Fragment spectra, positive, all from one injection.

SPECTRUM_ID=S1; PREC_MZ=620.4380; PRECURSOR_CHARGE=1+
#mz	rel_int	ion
57.0702	34	C4H9+
87.0443	26	C4H7O2+
89.0601	91	C4H9O2+
90.0623	12
121.0673	9
131.0697	9	C6H11O3+
133.0854	100	C6H13O3+
159.1026	8
165.0881	17
167.1060	10
177.1127	32	C8H17O4+
191.1091	8
193.1219	8	C12H17O2+
199.1257	11
233.1921	27
271.1545	8
277.2166	65	C18H29O2+
303.2335	8
321.2417	17	C20H33O3+
491.2862	13	C24H43O10+
603.4111	32	C32H59O10+ loss of NH3
620.4365	28	precursor
Result: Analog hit: Nonoxynol-9 | CCCCCCCCCc1ccc(OCCOCCOCCOCCOCCOCCOCCOCCOCCO)cc1 | [M+NH4]+ | delta -14.0157 | -CH2. So [M+NH4]+ of C32H58O10. The link is tentative. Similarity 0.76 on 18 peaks. It comes off at 16.6 min.

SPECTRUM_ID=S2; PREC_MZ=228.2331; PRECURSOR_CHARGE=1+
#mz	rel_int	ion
57.0694	16	C4H9+
60.0452	46	C2H6NO+
71.0878	5
85.1005	2	C6H13+
135.0465	2
178.9600	4
196.9259	2
198.0334	1
217.7751	1
228.2324	100	precursor
Result: Ion C14H30NO+, likely [M+H]+ of C14H29NO; structure open. Estimated probability 0.91. It comes off at 16.9 min.
Structure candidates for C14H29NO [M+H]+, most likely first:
- N-dodecylacetamide, CCCCCCCCCCCCNC(C)=O: 48%
- something else: 52%

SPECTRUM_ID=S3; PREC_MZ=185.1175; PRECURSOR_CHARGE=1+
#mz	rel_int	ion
55.0186	4	C3H3O+
55.0549	84	C4H7+
59.0489	18	C3H7O+
67.0550	15	C5H7+
69.0701	100	C5H9+
70.9777	18
79.0538	18	C6H7+
81.0687	35	C6H9+
83.0495	13	C5H7O+
83.0848	22	C6H11+
97.0639	7	C6H9O+ loss of C4H8O2
97.1018	14	C7H13+ loss of C3H4O3
100.9708	17
103.0554	12
111.1129	6
120.9541	8
121.1023	24
124.9988	19
125.0944	17
135.0219	11
148.9597	8
152.9086	6
Result: Composition C10H17O3+; not identified further. Estimated probability 1.00. It comes off at 17.1 min.
Structure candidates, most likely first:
- Sebacic acid, O=C(O)CCCCCCCCC(=O)O as [M+H-H2O]+: 15%
- 3-methyl-3-pentyloxolane-2,5-dione, CCCCCC1(C)CC(=O)OC1=O as [M+H]+: 4%
- something else: 81%

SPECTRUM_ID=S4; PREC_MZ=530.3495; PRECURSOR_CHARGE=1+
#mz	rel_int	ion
60.0797	5
85.0661	7
87.0418	6
87.0771	6
91.0554	5
97.0996	4
105.0634	4
111.0790	6	C7H11O+
127.0784	12
129.0520	3
129.0887	6
133.1014	100	C10H13+
149.0959	38	C10H13O+
153.0906	18	C9H13O2+
171.1007	28	C9H15O3+
187.1070	4
189.1151	29	C12H15NO+•
211.0717	5
236.0131	4
337.1984	4	C19H29O5+
408.2473	4
488.4565	7
Result: Composition C31H48NO6+; not identified further. Likely class: Benzene and substituted derivatives. Estimated probability 0.97. It comes off at 17.1 min.

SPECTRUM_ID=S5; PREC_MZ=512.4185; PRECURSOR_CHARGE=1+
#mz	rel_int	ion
57.0706	6	C4H9+
60.0789	4
67.0123	3
71.0847	3
87.0415	4
89.0600	100	C4H9O2+
103.0203	3
115.0574	13
131.0672	7
133.0864	89	C6H13O3+
134.0898	4
159.0789	3
177.1132	25	C11H15NO+•
200.1959	3
203.1055	4
265.1790	3
283.1761	9	C12H27O7+
327.2028	40
328.2003	6
354.2062	3
450.3006	5
477.3004	2
Result: Composition C26H58NO8+; not identified further. Likely class: Organooxygen compounds. Estimated probability 0.99. It comes off at 17.3 min.

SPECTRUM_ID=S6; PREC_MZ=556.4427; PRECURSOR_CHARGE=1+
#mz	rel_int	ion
80.0545	2
87.0444	4
89.0601	100	C4H9O2+
95.0847	4	C7H11+
115.0570	4
127.1135	3
131.0697	5	C6H11O3+
133.0863	69	C6H13O3+
159.0628	3
159.0816	7
175.0941	3
177.1145	27	C11H15NO+•
203.1042	4
222.1393	4
247.1305	3
327.2029	7
371.2295	48
421.1356	3
476.3108	3
478.3264	5
511.0950	2
521.4512	2
Result: Composition C28H62NO9+; not identified further. Likely class: Organooxygen compounds. Estimated probability 1.00. It comes off at 17.3 min.

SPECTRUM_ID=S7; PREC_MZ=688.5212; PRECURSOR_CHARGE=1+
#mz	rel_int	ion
69.0680	3
85.1016	6	C6H13+
89.0602	100	C4H9O2+
91.0738	3
117.0884	7
133.0865	90	C6H13O3+
135.1032	5
169.0912	4
177.1133	33	C11H15NO+•
179.1324	7
184.0725	3
221.1364	4
265.1620	4	C12H25O6+
272.0900	3
311.2141	3
353.2183	4
459.2769	4
503.3102	16
548.4664	3
572.4677	3
576.2693	3
688.5117	7	precursor
Result: Best ion formula, uncertain: C34H74NO12+. Likely class: Organooxygen compounds. Estimated probability 0.89. It comes off at 17.4 min.

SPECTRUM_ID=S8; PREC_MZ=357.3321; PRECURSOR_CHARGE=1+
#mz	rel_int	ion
57.0704	10	C4H9+
59.9894	8	CH2NS+
90.9759	1
116.0532	15	C5H10NS+
130.1593	100	C8H20N+
131.1589	1
172.1169	18
357.3313	5	precursor
Result: Ion C21H45N2S+, likely [M+H]+ of C21H44N2S; structure open. Likely class: Thioureas. Estimated probability 0.96. It comes off at 17.5 min.
Structure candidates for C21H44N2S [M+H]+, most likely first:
- CCCCCCCCCCCCNC(=S)N(CCCC)CCCC (in silico): 22%
- something else: 78%

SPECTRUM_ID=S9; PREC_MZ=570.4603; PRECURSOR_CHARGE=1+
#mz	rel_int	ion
89.0600	100	C4H9O2+
91.0763	3
107.0710	5	C4H11O3+
133.0863	92	C6H13O3+
134.0899	6
159.0805	5	C11H11O+
159.1016	4	C8H15O3+
177.1130	41	C11H15NO+•
221.1348	6
230.2477	5	C14H32NO+
239.0885	3
247.1353	3
265.1649	6	C12H25O6+
283.1745	5	C12H27O7+
291.1627	4
324.9092	8
327.2008	6	C14H31O8+
371.2284	39	C16H35O9+
450.2987	4
478.3322	3
525.4130	4
570.4595	4	precursor
Result: Composition C29H64NO9+; not identified further. Estimated probability 0.97. It comes off at 17.7 min.

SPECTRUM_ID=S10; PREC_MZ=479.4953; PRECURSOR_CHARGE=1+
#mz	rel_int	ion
55.0552	3	C4H7+
57.0690	4	C4H9+
69.0695	3	C5H9+
71.0853	1
85.1018	1
97.0989	2
99.1151	2
111.1164	1
123.1189	1
186.2224	18	C12H28N+
251.1842	1
268.3009	35	C18H38N+
269.3023	2
330.2386	1
339.2877	1
381.3758	2
437.2613	1
479.4956	100	precursor
Result: Ion C31H63N2O+, likely [M+H]+ of C31H62N2O; structure open. Estimated probability 0.93. It comes off at 17.7 min.
Structure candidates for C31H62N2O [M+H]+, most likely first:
- CCCCCCCCC=CCCCCCCCCNC(=O)NCCCCCCCCCCCC (in silico): 18%
- something else: 82%

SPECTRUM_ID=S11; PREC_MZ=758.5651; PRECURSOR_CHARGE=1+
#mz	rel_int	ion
69.0340	5	C4H5O+
86.0950	4	C5H12N+
124.9991	4
146.9931	4
155.1096	4
184.0744	100	C12H10NO+
185.0767	15
186.0801	6
201.1523	5
237.1482	4
295.6752	4
343.2002	4	C18H32O4P+
349.7074	4
372.8780	4
430.7462	5
459.2909	5
476.3144	3
478.3244	4	C24H49NO6P+
541.5568	3
564.8287	5
730.4135	4
758.5601	17	precursor
Result: Fragments are those of a phosphatidylcholine. Mass fits PC 34:2, C42H80NO8P, as [M+H]+. Sum composition; the individual chains are not resolved. It comes off at 17.9 min.

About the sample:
Species: Mus musculus
MS platform: 6545 Q-TOF LC/MS
Latitude and longitude as deposited: 40.00 N, 83.02 W
Extract: chloroform-methanol-water (1:3:1)
Material: bronchoalveolar lavage fluid
Health: ARDS
Treatment: ARDS, engineered EVs (IL4)
Study: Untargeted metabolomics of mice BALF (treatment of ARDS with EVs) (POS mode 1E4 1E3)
